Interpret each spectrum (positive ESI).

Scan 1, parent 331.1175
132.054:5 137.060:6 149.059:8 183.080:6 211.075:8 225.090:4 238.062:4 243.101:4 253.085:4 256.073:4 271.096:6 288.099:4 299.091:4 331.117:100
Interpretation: Likely formula C18H18O6 ([M+H]+, ion C18H19O6+). Confidence 0.90. RT 301 s.

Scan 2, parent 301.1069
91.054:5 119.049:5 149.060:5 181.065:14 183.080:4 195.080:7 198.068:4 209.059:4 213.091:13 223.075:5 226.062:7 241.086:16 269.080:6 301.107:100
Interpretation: Likely formula C17H16O5 ([M+H]+, ion C17H17O5+). Confidence 0.95. RT 296 s.

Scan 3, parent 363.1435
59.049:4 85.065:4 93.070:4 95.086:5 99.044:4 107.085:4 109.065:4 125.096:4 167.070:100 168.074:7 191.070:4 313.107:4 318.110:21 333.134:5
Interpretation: The ion is C19H23O7+. Confidence 1.00. RT 289 s.

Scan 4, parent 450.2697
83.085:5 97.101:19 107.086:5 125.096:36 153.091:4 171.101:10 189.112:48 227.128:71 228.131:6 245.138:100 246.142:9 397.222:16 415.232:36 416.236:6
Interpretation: Ion formula probably C21H40NO9+. RT 286 s.

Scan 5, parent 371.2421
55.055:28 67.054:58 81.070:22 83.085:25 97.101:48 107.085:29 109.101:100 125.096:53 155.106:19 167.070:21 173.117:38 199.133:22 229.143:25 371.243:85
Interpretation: Likely formula C20H34O6 ([M+H]+, ion C20H35O6+). Confidence 0.81. RT 295 s.

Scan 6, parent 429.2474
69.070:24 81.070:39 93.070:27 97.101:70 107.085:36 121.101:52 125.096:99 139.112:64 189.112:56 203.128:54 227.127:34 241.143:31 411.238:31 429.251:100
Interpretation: No annotation. RT 302 s.

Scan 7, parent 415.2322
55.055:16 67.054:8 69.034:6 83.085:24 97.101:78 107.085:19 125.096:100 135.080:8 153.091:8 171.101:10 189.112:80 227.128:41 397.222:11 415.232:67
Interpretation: The ion is C21H35O8+. Confidence 0.94. RT 285 s.

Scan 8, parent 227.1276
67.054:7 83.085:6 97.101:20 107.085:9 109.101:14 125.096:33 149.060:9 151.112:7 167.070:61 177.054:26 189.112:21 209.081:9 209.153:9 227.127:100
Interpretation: The ion is C12H19O4+. May be an in-source fragment. Confidence 0.99. RT 286 s.

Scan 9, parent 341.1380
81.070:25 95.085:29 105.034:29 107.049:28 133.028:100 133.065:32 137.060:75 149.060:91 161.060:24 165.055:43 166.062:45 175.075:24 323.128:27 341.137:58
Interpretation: The ion is C20H21O5+. Confidence 1.00. RT 307 s.

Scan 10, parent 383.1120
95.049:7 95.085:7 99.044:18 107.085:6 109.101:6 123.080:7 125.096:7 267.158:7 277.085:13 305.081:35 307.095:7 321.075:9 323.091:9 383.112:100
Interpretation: Ion formula probably C21H19O7+. Confidence 0.81. RT 285 s.

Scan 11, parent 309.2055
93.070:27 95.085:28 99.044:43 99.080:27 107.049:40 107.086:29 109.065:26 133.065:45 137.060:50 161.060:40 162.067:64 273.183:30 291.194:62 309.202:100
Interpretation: Ion formula probably C18H29O4+. Confidence 0.81. RT 307 s.

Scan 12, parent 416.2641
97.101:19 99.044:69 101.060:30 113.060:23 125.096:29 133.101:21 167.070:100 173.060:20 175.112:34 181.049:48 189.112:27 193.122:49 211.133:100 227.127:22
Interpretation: Likely formula C21H34O7 ([M+NH4]+, ion C21H38NO7+). Confidence 0.88. RT 306 s.

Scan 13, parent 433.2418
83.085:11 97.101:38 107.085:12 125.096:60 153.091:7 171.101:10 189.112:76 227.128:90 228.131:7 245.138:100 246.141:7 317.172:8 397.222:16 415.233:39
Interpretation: Ion formula probably C21H37O9+. RT 287 s.

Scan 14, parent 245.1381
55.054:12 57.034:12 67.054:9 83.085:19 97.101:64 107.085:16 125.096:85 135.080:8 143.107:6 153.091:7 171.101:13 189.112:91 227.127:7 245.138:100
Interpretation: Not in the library, but it fragments like Diethyl 2-methyl-3-oxosuccinate (CCOC(=O)C(=O)C(C)C(=O)OCC) offset by +42.0470 = +C3H6. So [M+H]+ of C12H20O5. The scaffold is a hypothesis. Co-elutes with scan 13, which gives this ion as a fragment: possibly formed in the source. RT 286 s.

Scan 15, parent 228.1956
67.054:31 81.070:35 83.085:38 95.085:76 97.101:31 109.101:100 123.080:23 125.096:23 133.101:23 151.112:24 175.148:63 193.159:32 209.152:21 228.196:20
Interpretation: The ion is C13H26NO2+. Confidence 1.00. RT 304 s.

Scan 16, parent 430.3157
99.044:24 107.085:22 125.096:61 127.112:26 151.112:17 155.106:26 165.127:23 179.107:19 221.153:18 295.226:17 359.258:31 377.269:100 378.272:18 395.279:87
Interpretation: Likely formula C23H40O6 ([M+NH4]+, ion C23H44NO6+). Confidence 0.91. RT 299 s.

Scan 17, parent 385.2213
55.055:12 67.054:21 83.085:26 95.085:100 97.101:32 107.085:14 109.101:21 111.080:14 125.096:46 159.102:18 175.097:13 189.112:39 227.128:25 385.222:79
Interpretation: Ion formula probably C20H33O7+. Another ion of the same compound would help confirm this. Confidence 0.87. RT 290 s.

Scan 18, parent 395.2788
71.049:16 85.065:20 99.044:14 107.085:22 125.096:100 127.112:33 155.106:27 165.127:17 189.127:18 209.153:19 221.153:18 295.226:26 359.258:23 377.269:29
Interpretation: The ion is C23H39O5+. Confidence 0.98. RT 307 s.

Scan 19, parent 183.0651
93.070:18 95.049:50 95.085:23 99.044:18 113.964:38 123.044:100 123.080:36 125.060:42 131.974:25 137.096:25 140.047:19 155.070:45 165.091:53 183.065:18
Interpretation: Likely formula C9H10O4 ([M+H]+, ion C9H11O4+). Confidence 0.90. RT 296 s.
Structure candidates for C9H10O4 [M+H]+, most likely first: Syringaldehyde, COc1cc(C=O)cc(OC)c1O, p=0.26; not listed, p=0.74

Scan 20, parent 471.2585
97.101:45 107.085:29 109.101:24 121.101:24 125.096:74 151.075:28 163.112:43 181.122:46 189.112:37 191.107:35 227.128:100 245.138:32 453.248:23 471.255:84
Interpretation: No confident match or formula. RT 293 s.

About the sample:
Source given for the study: built environment
Acquired on: Q Exactive
This injection: method: C18 positive ESI Q Exactive Plus; extract: 50% ethanol
Title: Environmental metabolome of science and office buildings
